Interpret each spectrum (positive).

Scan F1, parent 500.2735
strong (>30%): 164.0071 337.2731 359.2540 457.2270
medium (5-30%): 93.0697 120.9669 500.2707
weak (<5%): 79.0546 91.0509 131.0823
[M+Na]+ of LPE 18:2, C23H44NO7P.

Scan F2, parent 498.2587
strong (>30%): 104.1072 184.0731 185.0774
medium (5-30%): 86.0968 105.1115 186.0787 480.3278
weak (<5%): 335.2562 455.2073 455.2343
[M+Na]+ of LPE 18:3, C23H42NO7P. Another ion of the same compound would help confirm this.

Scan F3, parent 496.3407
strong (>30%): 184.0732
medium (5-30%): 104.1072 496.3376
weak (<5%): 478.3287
Ion formula C24H51NO7P+; adduct and structure open.

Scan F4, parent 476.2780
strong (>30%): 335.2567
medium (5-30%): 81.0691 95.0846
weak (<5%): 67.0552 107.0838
Ion formula C23H43NO7P+; adduct and structure open.

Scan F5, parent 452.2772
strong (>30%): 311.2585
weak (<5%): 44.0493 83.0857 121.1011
Ion formula C21H43NO7P+; adduct and structure open. Likely class: Glycerophospholipids.

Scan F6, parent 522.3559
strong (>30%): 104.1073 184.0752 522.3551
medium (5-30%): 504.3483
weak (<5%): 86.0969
Ion formula C26H53NO7P+; adduct and structure open.

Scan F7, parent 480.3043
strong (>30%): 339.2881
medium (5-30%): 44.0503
Ion formula C23H47NO7P+; adduct and structure open. Likely class: Glycerophospholipids.

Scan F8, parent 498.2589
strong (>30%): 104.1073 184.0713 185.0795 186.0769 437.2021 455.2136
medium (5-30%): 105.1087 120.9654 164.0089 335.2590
Ion formula C23H42NNaO7P+; adduct and structure open. Another ion of the same compound would help confirm this.

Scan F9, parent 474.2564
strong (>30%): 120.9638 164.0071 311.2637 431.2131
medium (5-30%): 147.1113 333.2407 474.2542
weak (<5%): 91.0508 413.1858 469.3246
C21H42NNaO7P+; most likely C21H42NO7P as [M+Na]+. No structure assigned.

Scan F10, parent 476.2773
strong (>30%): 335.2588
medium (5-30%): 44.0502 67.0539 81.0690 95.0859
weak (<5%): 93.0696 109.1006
Ion formula C23H43NO7P+; adduct and structure open.

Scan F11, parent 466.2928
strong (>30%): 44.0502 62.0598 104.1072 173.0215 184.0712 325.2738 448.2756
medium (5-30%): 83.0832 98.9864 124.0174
Ion formula C22H45NO7P+; adduct and structure open.

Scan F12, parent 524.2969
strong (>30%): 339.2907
Ion formula C24H47NO9P+; adduct and structure open.

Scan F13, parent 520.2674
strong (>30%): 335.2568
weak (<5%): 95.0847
Ion formula C24H43NO9P+; adduct and structure open.

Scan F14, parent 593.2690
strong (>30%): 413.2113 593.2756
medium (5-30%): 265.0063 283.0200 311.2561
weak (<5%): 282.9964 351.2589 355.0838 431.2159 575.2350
C25H47NaO12P+; most likely C25H47O12P as [M+Na]+. No structure assigned. Likely class: Glycerophospholipids.

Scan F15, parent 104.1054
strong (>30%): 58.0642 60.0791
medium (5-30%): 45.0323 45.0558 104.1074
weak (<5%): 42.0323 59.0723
[M]+ of C5H14NO: Choline, C[N+](C)(C)CCO. Likely class: Organonitrogen compounds.
Ranked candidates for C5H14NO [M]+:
- Choline, C[N+](C)(C)CCO: 91%
- other: 9%

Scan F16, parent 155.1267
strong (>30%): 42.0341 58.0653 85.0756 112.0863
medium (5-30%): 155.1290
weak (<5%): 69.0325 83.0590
C7H15N4+; most likely C7H14N4 as [M+H]+. No structure assigned.
Ranked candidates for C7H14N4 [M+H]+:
- 1,3,6,8-tetrazatricyclo[4.3.1.13,8]undecane, C1CN2CN3CN1CN(C2)C3: 26%
- 2-methyl-1,3,5,7-tetrazatricyclo[3.3.1.13,7]decane, CC1N2CN3CN(C2)CN1C3: 9%
- CN1CN2CC(=N)CN(C1)C2 (in silico): 4%
- other: 61%

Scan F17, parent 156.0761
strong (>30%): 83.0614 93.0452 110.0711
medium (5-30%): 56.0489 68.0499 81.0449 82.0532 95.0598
[M+H]+ of C6H9N3O2: histidine, NC(Cc1c[nH]cn1)C(=O)O. Likely class: Carboxylic acids and derivatives.
Ranked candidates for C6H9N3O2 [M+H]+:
- histidine, NC(Cc1c[nH]cn1)C(=O)O: 93%
- other: 7%

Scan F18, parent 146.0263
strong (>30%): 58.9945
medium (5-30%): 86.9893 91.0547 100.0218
C5H8NO2S+; most likely C5H7NO2S as [M+H]+. No structure assigned. Likely class: Carboxylic acids and derivatives.
Ranked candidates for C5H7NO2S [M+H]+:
- 2-methyl-4,5-dihydro-1,3-thiazole-4-carboxylic acid, CC1=NC(C(=O)O)CS1: 27%
- 3-methyl-4,5-dihydro-1,3-thiazol-3-ium-4-carboxylic acid, C[N+]1=CSCC1C(=O)[O-]: 10%
- 2-methyl-3H-1,3-thiazole-2-carboxylic acid, CC1(C(=O)O)NC=CS1: 5%
- 2-methyl-4,5-dihydro-1,3-thiazole-5-carboxylic acid, CC1=NCC(C(=O)O)S1: 3%
- other: 55%
